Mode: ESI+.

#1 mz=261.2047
strong (>30%): 183.173 [C12H23O+ (C2H6O3 lost)]
medium (5-30%): 83.086 [C6H11+] 95.085 [C7H11+] 165.164 [C12H21+ (C2H8O4 lost)] 218.148 220.154 225.188 [C14H25O2+ (2 H2O lost)]
weak (<5%): 109.101 [C8H13+] 189.161
ID: C14H29O4+; most likely C14H28O4 as [M+H]+. No structure assigned. RT 1029 s.

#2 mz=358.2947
strong (>30%): 322.276 [C20H36NO2+ (2 H2O lost)] 340.285 [C20H38NO3+ (H2O lost)]
medium (5-30%): 279.235 [C18H31O2+ (C2H9NO2 lost)] 358.294 [precursor]
weak (<5%): 62.061 231.088 240.197 [C14H26NO2+] 242.214 243.210 [C18H27+] 312.151 317.102 323.259 [C20H35O3+ (H2O + NH3 lost)]
ID: Ion formula C20H40NO4+; adduct and structure open. RT 1031 s.

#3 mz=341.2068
strong (>30%): 116.070 [C5H10NO2+] 198.147 [C11H20NO2+]
medium (5-30%): 70.065 [C4H8N+] 198.158 272.075 328.103
weak (<5%): 130.085 170.157 254.057
ID: C17H29N2O5+; most likely C17H28N2O5 as [M+H]+. No structure assigned. Likely class: Carboxylic acids and derivatives. RT 1038 s.

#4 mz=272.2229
strong (>30%): 236.201 [C15H26NO+ (2 H2O lost)] 254.212 [C15H28NO2+ (H2O lost)]
medium (5-30%): 208.205 [C14H26N+ (CH2O2 + H2O lost)] 214.088 272.223 [precursor]
weak (<5%): 213.058 255.191
ID: C15H30NO3+; most likely C15H29NO3 as [M+H]+. No structure assigned. RT 1057 s.

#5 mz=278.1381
strong (>30%): 120.081 [C8H10N+] 166.086 [C9H12NO2+] 232.134 [C14H18NO2+ (CH2O2 lost)]
medium (5-30%): 57.072 204.139 [C13H18NO+ (C2H2O3 lost)] 218.144 250.145 [C14H20NO3+ (CO lost)]
weak (<5%): 85.065 [C5H9O+] 220.160
ID: C15H20NO4+; most likely C15H19NO4 as [M+H]+. No structure assigned. RT 1064 s.
Structure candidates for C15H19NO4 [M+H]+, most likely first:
CC(C)CC(=O)C(=O)NC(Cc1ccccc1)C(=O)O (in silico) 0.07
2-(5-oxohexanoylamino)-3-phenylpropanoic acid, CC(=O)CCCC(=O)NC(Cc1ccccc1)C(=O)O 0.05
not listed 0.88

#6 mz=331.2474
strong (>30%): 277.217 [C18H29O2+ (3 H2O lost)] 295.228 [C18H31O3+ (2 H2O lost)]
medium (5-30%): 113.098 [C7H13O+] 185.115 193.115 313.232
weak (<5%): 113.060 149.094 167.111 179.137 211.139 221.150 241.201 271.253 295.178 313.035 313.155
ID: C18H35O5+; most likely C18H34O5 as [M+H]+. No structure assigned. Likely class: Fatty Acyls. RT 1076 s.

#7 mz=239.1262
strong (>30%): 165.056 [C9H9O3+ (C4H10O lost)] 183.067 [C9H11O4+ (C4H8 lost)]
medium (5-30%): 123.046 137.058 221.113 221.171 222.189
weak (<5%): 57.076 197.934 221.082
ID: C13H19O4+; most likely C13H18O4 as [M+H]+. No structure assigned. RT 1085 s.

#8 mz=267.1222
strong (>30%): 121.065 [C8H9O+] 147.065 [C6H11O4+] 267.125 [precursor]
medium (5-30%): 69.035 [C4H5O+] 85.029 [C4H5O2+] 91.039 [C3H7O3+] 93.071 [C7H9+] 111.043 [C6H7O2+] 129.055 [C6H9O3+] 219.139 221.155 249.189
weak (<5%): 57.036 83.050 105.069 [C8H9+] 249.157
ID: Ion formula C14H19O5+; adduct and structure open. RT 1112 s.
Structure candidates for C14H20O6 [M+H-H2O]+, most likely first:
Cc1ccc(C2OC(CO)C(O)C(C(O)CO)O2)cc1 0.06
Cc1ccc(C2OCC(O)C(C(O)C(O)CO)O2)cc1 0.06
not listed 0.88

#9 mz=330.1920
strong (>30%): 123.118 [C9H15+]
medium (5-30%): 81.069 [C6H9+] 115.046 116.068 133.049 [C5H9O4+] 138.129 [C9H16N+] 197.084 198.151 [C11H20NO2+] 239.135 255.155 270.167 [C14H24NO4+ (C2H4O2 lost)] 272.261 277.219 291.056
weak (<5%): 55.057 71.086 [C5H11+] 138.117
ID: C16H28NO6+; most likely C16H27NO6 as [M+H]+. No structure assigned. RT 1121 s.

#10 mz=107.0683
strong (>30%): 61.030 [C2H5O2+ (C2H6O lost)]
medium (5-30%): 79.055 89.060 [C4H9O2+ (H2O lost)] 107.070 [precursor]
ID: C4H11O3+; most likely C4H10O3 as [M+H]+. No structure assigned. RT 1137 s.

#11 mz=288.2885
strong (>30%): 288.288 [precursor]
medium (5-30%): 106.086 227.200
weak (<5%): 88.076 111.118 [C8H15+] 140.152 200.172 242.130 243.170 270.190 270.247 270.268 271.195
ID: Ion formula C17H38NO2+; adduct and structure open. RT 1142 s.

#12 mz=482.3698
strong (>30%): 99.081 [C6H11O+] 157.122 [C9H17O2+] 465.353
medium (5-30%): 57.035 [C3H5O+] 59.050 [C3H7O+] 101.098 [C6H13O+] 117.092 [C6H13O2+] 175.124 215.165 [C12H23O3+] 215.176 291.220 [C15H31O5+] 465.330 482.373 [precursor]
weak (<5%): 115.078 159.137 215.153 395.126 465.319
ID: C24H52NO8+; most likely C24H48O8 as [M+NH4]+. No structure assigned. RT 1148 s.
Structure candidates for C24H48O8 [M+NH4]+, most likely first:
C=CCOCC(C)OCC(C)OCC(C)OCC(C)OCC(C)OCC(C)OCC(C)O (in silico) 0.17
C=CCOC(C)COC(C)COC(C)COC(C)COC(C)COC(C)COC(C)CO (in silico) 0.03
not listed 0.80

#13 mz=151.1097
strong (>30%): 151.111 [precursor]
medium (5-30%): 107.086 [C8H11+ (C2H4O lost)] 109.063 110.008 123.043 123.085 123.117 [C9H15+ (CO lost)] 133.102 [C10H13+ (H2O lost)]
weak (<5%): 59.049 [C3H7O+ (C7H8 lost)] 67.055 [C5H7+ (C5H8O lost)] 77.008 79.053 [C6H7+ (C4H8O lost)] 81.069 [C6H9+ (C4H6O lost)] 89.061 93.074 95.087 [C7H11+ (C3H4O lost)] 98.974 105.949 109.098 123.094 133.065 142.053
ID: Ion formula C10H15O+; adduct and structure open. RT 1174 s.

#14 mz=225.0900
strong (>30%): 197.097 [C14H13O+ (CO lost)] 225.092 [precursor]
medium (5-30%): 165.070 [C13H9+ (C2H4O2 lost)]
weak (<5%): 209.032
ID: Ion formula C15H13O2+; adduct and structure open. RT 1181 s.
Structure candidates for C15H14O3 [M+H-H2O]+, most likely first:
methyl 2-hydroxy-2,2-diphenylacetate, COC(=O)C(O)(c1ccccc1)c1ccccc1 0.49
not listed 0.51

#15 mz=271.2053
strong (>30%): 253.197 [C19H25+ (H2O lost)] 271.206 [precursor]
medium (5-30%): 169.104 171.115 [C13H15+] 197.133 [C15H17+ (C4H10O lost)] 211.152 213.166 [C16H21+ (C3H6O lost)] 229.217 241.201
weak (<5%): 57.072 111.117 117.089 155.090 159.132 225.164 [C17H21+ (C2H6O lost)] 243.178
ID: Ion formula C19H27O+; adduct and structure open. RT 1236 s.
Structure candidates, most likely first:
Dehydroepiandrosterone, CC12CCC3C(CC=C4CC(O)CCC43C)C1CCC2=O as [M+H-H2O]+ 0.06
CC(C)c1ccc2c(c1)CCC1C3(CCCC21C)CO3 as [M+H]+ 0.04
not listed 0.90

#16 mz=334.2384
strong (>30%): 253.196 [C19H25+ (CH7NO3 lost)] 271.215
medium (5-30%): 136.052 271.240 299.195
ID: Ion formula C20H32NO3+; adduct and structure open. RT 1236 s.

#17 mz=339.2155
strong (>30%): 209.116 [C12H17O3+] 237.113 [C13H17O4+] 283.155 [C15H23O5+ (C4H8 lost)] 339.217 [precursor]
medium (5-30%): 253.147 281.045 282.046 293.175 [C17H25O4+ (C2H6O lost)]
weak (<5%): 217.142 265.132 265.152 265.180 [C16H25O3+ (C3H6O2 lost)] 279.878 293.208 321.254
ID: C19H31O5+; most likely C19H30O5 as [M+H]+. No structure assigned. RT 1266 s.

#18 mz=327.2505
strong (>30%): 327.252 [precursor]
medium (5-30%): 98.984 174.990 239.161 [C12H24NaO3+ (C5H12O lost)]
weak (<5%): 152.062 153.068 215.023 219.156 221.152 229.095 233.034 239.231 250.999 251.008 251.043 281.043 281.059 281.169 299.163 309.091 309.211 309.237
ID: C17H36NaO4+; most likely C17H36O4 as [M+Na]+. No structure assigned. This ion alone may not settle the call. RT 1278 s.

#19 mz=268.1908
strong (>30%): 195.102 [C11H15O3+ (C4H11N lost)]
medium (5-30%): 136.060 177.093 220.144 222.156 248.174
weak (<5%): 161.100 163.071
ID: Ion formula C15H26NO3+; adduct and structure open. RT 1281 s.
Structure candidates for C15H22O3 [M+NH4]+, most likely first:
3,5-Di-Tert-Butyl-4-Hydroxybenzoic Acid, CC(C)(C)c1cc(C(=O)O)cc(C(C)(C)C)c1O 0.18
not listed 0.82

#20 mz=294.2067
strong (>30%): 221.119 [C13H17O3+ (C4H11N lost)]
medium (5-30%): 161.095 [C11H13O+] 203.105 277.179 [C17H25O3+ (NH3 lost)] 294.209 [precursor]
weak (<5%): 165.054
ID: Ion formula C17H28NO3+; adduct and structure open. RT 1285 s.

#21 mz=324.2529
strong (>30%): 195.101 [C11H15O3+] 251.163 [C15H23O3+ (C4H11N lost)]
medium (5-30%): 107.050 [C7H7O+] 149.023 149.059 [C9H9O2+]
weak (<5%): 205.088 236.169 324.257 [precursor]
ID: C19H34NO3+; most likely C19H30O3 as [M+NH4]+. No structure assigned. RT 1382 s.
Structure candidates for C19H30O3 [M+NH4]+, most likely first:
ethyl 3-(3,5-ditert-butyl-4-hydroxyphenyl)propanoate, CCOC(=O)CCc1cc(C(C)(C)C)c(O)c(C(C)(C)C)c1 0.48
ethyl 3-[3,5-di(butan-2-yl)-4-hydroxyphenyl]propanoate, CCOC(=O)CCc1cc(C(C)CC)c(O)c(C(C)CC)c1 0.04
not listed 0.48

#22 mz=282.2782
strong (>30%): 282.280 [precursor]
medium (5-30%): 247.242 [C18H31+ (H2O + NH3 lost)] 265.253 [C18H33O+ (NH3 lost)]
weak (<5%): 95.086 [C7H11+] 97.102 [C7H13+] 100.077 [C5H10NO+] 109.100 [C8H13+] 111.079 [C7H11O+] 123.117 [C9H15+] 125.094 128.104 135.116 [C10H15+] 149.131 151.151 153.137 156.137 [C9H18NO+] 163.146 165.170 170.149 177.161 205.197 [C15H25+ (C3H11NO lost)] 266.024
ID: Ion formula C18H36NO+; adduct and structure open. RT 1401 s.

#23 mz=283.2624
strong (>30%): 247.243 [C18H31+ (2 H2O lost)] 265.256 [C18H33O+ (H2O lost)] 283.264 [precursor]
medium (5-30%): 57.072 71.087 [C5H11+] 83.087 [C6H11+] 85.102 [C6H13+] 97.101 [C7H13+] 121.100 [C9H13+] 125.095 [C8H13O+] 135.117 [C10H15+] 139.112 [C9H15O+] 149.131 [C11H17+] 153.128 [C10H17O+] 163.149 167.144 [C11H19O+] 177.163 181.158 [C12H21O+] 191.180 195.173 [C13H23O+ (C5H12O lost)] 213.185 [C13H25O2+ (C5H10 lost)] 227.206
ID: Ion formula C18H35O2+; adduct and structure open. Likely class: Fatty Acyls. RT 1470 s.

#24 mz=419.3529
strong (>30%): 107.049 [C7H7O+] 149.059 [C9H9O2+]
medium (5-30%): 85.101 [C6H13+] 121.062 149.026
weak (<5%): 57.068 [C4H9+]
ID: C27H47O3+; most likely C27H46O3 as [M+H]+. No structure assigned. RT 1698 s.
Structure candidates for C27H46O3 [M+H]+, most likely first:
octadecyl 3-(4-hydroxyphenyl)propanoate, CCCCCCCCCCCCCCCCCCOC(=O)CCc1ccc(O)cc1 0.60
not listed 0.40

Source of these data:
Organism or sample type: Aspergillus sydowii
Instrument: TripleTOF 5600
Preparation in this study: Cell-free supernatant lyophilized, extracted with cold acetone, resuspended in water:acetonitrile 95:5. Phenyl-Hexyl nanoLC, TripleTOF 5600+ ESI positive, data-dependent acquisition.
Strain: EXF-12860
Time: 4 days
Method: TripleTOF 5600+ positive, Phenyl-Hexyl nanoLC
Treatment: 5.13 M NaCl
Material: culture supernatant
Dataset: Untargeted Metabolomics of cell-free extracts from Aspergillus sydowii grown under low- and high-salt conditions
